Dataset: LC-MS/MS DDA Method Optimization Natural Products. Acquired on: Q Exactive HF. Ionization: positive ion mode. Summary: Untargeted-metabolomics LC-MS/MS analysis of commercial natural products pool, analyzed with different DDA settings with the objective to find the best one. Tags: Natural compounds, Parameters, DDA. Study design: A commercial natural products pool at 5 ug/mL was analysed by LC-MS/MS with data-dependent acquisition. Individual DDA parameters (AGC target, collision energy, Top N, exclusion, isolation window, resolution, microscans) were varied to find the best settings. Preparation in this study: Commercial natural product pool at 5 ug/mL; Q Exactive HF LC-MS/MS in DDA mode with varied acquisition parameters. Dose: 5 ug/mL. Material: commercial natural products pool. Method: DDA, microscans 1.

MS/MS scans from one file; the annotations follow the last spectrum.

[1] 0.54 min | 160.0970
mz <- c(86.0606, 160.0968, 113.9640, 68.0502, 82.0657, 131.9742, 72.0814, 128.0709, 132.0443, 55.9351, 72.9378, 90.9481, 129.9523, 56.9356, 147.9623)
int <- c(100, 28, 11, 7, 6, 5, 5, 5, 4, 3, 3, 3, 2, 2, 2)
ann <- c("C4H8NO+", "C7H14NO3+ (precursor)", NA, "C4H6N+", "C5H8N+", NA, "C4H10N+", "C6H10NO2+", NA, NA, NA, NA, NA, NA, NA)
[2] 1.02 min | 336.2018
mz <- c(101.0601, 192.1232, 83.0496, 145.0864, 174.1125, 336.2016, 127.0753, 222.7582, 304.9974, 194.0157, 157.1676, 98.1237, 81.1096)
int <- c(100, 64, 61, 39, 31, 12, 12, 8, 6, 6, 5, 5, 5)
ann <- c("C5H9O2+", "C8H18NO4+", "C5H7O+", "C7H13O3+", "C8H16NO3+", "C15H30NO7+ (precursor)", "C7H11O2+", NA, NA, NA, NA, NA, NA)
[3] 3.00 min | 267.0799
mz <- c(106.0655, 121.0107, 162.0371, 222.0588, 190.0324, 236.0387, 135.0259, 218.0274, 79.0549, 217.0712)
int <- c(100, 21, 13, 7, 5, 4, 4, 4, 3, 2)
ann <- c("C7H8N+", "C7H5S+", "C9H8NS+", "C11H12NO2S+", "C10H8NOS+", NA, NA, NA, NA, NA)
[4] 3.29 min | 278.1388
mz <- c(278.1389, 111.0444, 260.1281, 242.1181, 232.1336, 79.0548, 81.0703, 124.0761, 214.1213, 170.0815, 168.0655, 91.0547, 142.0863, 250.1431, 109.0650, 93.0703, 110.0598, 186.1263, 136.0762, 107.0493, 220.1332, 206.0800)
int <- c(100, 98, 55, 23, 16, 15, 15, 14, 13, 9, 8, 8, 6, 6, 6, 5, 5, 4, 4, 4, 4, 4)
ann <- c("C15H20NO4+ (precursor)", "C6H7O2+", "C15H18NO3+", "C15H16NO2+", "C14H18NO2+", "C6H7+", "C6H9+", "C7H10NO+", NA, "C8H12NO3+", "C8H10NO3+", "C7H7+", "C7H12NO2+", "C14H20NO3+", "C7H9O+", "C7H9+", "C6H8NO+", NA, "C8H10NO+", "C7H7O+", NA, NA)
[5] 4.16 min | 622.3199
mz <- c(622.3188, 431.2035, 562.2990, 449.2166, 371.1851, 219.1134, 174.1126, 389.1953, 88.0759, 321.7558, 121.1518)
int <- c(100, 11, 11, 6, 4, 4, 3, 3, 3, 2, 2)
ann <- c("C30H49NNaO11+ (precursor)", "C22H32NaO7+", "C28H45NNaO9+", "C24H33O8+", NA, NA, "C8H16NO3+", "C22H29O6+", "C4H10NO+", NA, NA)
[6] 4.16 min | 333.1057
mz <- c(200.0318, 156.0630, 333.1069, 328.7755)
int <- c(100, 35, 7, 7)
ann <- c("C9H7NNaO3+", "C5H11NNaO3+", "C14H18N2NaO6+ (precursor)", NA)
[7] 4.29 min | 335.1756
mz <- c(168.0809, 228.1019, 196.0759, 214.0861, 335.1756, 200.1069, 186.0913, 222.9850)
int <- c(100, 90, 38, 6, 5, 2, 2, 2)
ann <- c("C12H10N+", "C14H14NO2+", "C13H10NO+", "C13H12NO2+", "C21H23N2O2+ (precursor)", "C13H14NO+", NA, NA)
[8] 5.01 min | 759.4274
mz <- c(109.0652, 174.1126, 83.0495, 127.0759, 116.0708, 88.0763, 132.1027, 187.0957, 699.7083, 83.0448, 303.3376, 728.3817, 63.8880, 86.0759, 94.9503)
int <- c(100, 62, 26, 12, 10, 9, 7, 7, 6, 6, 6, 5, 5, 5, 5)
ann <- c("C7H9O+", "C8H16NO3+", "C5H7O+", "C7H11O2+", "C5H10NO2+", "C4H10NO+", "C6H14NO2+", "C9H15O4+", NA, NA, NA, NA, NA, NA, NA)
[9] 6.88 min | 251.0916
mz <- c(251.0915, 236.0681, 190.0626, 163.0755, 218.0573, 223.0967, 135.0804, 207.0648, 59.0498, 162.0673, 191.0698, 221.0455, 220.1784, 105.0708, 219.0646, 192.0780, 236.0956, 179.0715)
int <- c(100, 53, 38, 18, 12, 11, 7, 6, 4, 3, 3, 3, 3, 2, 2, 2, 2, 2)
ann <- c("C13H15O5+ (precursor)", "C12H12O5+•", "C11H10O3+•", "C10H11O2+", "C12H10O4+•", "C12H15O4+", "C9H11O+", "C11H11O4+", "C3H7O+", NA, "C11H11O3+", "C11H9O5+", NA, "C8H9+", NA, NA, NA, NA)
[10] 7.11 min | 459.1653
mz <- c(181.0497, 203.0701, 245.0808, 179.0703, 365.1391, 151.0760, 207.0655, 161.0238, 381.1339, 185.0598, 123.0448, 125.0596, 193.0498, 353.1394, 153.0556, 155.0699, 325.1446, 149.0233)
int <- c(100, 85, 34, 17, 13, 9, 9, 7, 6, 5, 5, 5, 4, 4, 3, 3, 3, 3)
ann <- c("C9H9O4+", "C12H11O3+", "C14H13O4+", "C10H11O3+", "C22H21O5+", "C9H11O2+", "C11H11O4+", "C9H5O3+", "C22H21O6+", "C12H9O2+", "C7H7O2+", "C7H9O2+", "C10H9O4+", NA, NA, NA, NA, NA)
[11] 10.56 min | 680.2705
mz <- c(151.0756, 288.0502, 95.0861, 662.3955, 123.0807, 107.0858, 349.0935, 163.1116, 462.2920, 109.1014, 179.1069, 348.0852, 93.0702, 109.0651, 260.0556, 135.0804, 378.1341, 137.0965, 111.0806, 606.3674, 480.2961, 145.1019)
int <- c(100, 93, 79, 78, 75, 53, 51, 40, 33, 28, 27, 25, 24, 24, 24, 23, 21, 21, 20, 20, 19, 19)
ann <- c("C9H11O2+", "C14H10NO6+", "C7H11+", NA, "C8H11O+", "C8H11+", NA, "C11H15O+", NA, "C8H13+", "C11H15O2+", "C17H16O8+•", "C7H9+", "C7H9O+", "C13H10NO5+", "C9H11O+", "C22H20NO5+", "C9H13O+", "C7H11O+", NA, NA, "C11H13+")
[12] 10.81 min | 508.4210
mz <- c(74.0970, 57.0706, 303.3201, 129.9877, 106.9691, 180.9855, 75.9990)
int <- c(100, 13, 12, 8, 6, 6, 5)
ann <- c("C4H12N+", "C4H9+", NA, NA, NA, NA, NA)
[13] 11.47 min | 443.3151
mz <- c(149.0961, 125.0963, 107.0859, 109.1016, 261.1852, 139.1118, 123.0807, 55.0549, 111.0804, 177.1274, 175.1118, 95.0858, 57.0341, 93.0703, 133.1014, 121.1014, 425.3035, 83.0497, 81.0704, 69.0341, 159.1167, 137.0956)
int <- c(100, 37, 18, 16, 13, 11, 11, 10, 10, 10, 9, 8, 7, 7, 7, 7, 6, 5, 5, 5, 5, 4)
ann <- c("C10H13O+", "C8H13O+", "C8H11+", "C8H13+", "C17H25O2+", "C9H15O+", "C8H11O+", "C4H7+", "C7H11O+", "C12H17O+", "C12H15O+", "C7H11+", "C3H5O+", "C7H9+", "C10H13+", "C9H13+", NA, "C5H7O+", "C6H9+", "C4H5O+", "C12H15+", "C9H13O+")
[14] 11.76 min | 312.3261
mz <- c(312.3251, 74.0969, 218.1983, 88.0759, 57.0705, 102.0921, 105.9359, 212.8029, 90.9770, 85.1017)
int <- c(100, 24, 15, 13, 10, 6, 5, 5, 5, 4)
ann <- c("C20H42NO+ (precursor)", "C4H12N+", NA, "C4H10NO+", "C4H9+", "C5H12NO+", NA, NA, NA, "C6H13+")
[15] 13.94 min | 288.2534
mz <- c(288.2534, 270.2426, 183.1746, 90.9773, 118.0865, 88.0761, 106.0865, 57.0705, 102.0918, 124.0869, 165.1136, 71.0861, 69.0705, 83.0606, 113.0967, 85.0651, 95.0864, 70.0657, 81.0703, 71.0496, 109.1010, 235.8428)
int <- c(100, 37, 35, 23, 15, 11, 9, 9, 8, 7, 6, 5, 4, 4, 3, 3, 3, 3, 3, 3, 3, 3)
ann <- c("C16H34NO3+ (precursor)", "C16H32NO2+", "C12H23O+", NA, "C5H12NO2+", "C4H10NO+", "C4H12NO2+", "C4H9+", "C5H12NO+", NA, NA, "C5H11+", "C5H9+", NA, "C7H13O+", "C5H9O+", "C7H11+", "C4H8N+", "C6H9+", "C4H7O+", "C8H13+", NA)
[16] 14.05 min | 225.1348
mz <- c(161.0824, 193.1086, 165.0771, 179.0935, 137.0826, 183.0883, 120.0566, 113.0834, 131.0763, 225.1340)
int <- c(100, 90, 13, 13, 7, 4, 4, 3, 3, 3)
ann <- c("C8H9N4+", "C9H13N4O+", "C7H9N4O+", "C8H11N4O+", "C6H9N4+", "C7H11N4O2+", NA, NA, NA, "C10H17N4O2+ (precursor)")
[17] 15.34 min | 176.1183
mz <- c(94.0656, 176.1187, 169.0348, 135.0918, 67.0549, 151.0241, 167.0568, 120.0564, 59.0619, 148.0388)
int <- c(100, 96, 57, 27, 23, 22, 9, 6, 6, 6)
ann <- c("C6H8N+", "C10H14N3+ (precursor)", NA, "C8H11N2+", "C5H7+", NA, NA, "C6H6N3+", NA, NA)
[18] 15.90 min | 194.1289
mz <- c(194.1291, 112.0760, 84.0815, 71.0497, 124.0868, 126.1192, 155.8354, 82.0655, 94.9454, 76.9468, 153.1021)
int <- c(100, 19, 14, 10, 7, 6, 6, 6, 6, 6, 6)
ann <- c("C10H16N3O+ (precursor)", "C6H10NO+", "C5H10N+", "C4H7O+", "C6H10N3+", NA, NA, "C5H8N+", NA, NA, "C8H13N2O+")

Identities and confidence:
1 (160.0970): C7H14NO3+; most likely C7H13NO3 as [M+H]+. No structure assigned.
2 (336.2018): Best ion formula, uncertain: C15H30NO7+.
3 (267.0799): C12H15N2O3S+; most likely C12H14N2O3S as [M+H]+. No structure assigned. Class: Carboxylic acids and derivatives.
4 (278.1388): Composition C15H20NO4+; not identified further.
5 (622.3199): C30H49NNaO11+; most likely C30H49NO11 as [M+Na]+. No structure assigned.
6 (333.1057): Composition C14H18N2NaO6+; not identified further.
7 (335.1756): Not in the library, but it fragments like Lochnericine (CCC12CC(C(=O)OC)=C3Nc4ccccc4C34CCN(CC3OC31)C42) offset by -18.0106 = -H2O. 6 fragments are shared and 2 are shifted. That gives C21H23N2O2+. Suggests water lost: an anhydro form, or an in-source dehydration ion of the same compound.
8 (759.4274): Composition C37H63N2O14+; not identified further.
9 (251.0916): Composition C13H15O5+; not identified further.
10 (459.1653): Best ion formula, uncertain: C24H27O9+.
11 (680.2705): Composition C36H42NO12+; not identified further. Class: Naphthofurans.
12 (508.4210): Composition C27H58NO7+; not identified further. This ion alone may not settle the call.
13 (443.3151): Composition C28H43O4+; not identified further.
14 (312.3261): C20H42NO+; most likely C20H41NO as [M+H]+. No structure assigned. Class: Fatty Acyls.
15 (288.2534): Composition C16H34NO3+; not identified further.
16 (225.1348): Composition C10H17N4O2+; not identified further.
17 (176.1183): Composition C10H14N3+; not identified further.
18 (194.1289): Composition C10H16N3O+; not identified further.
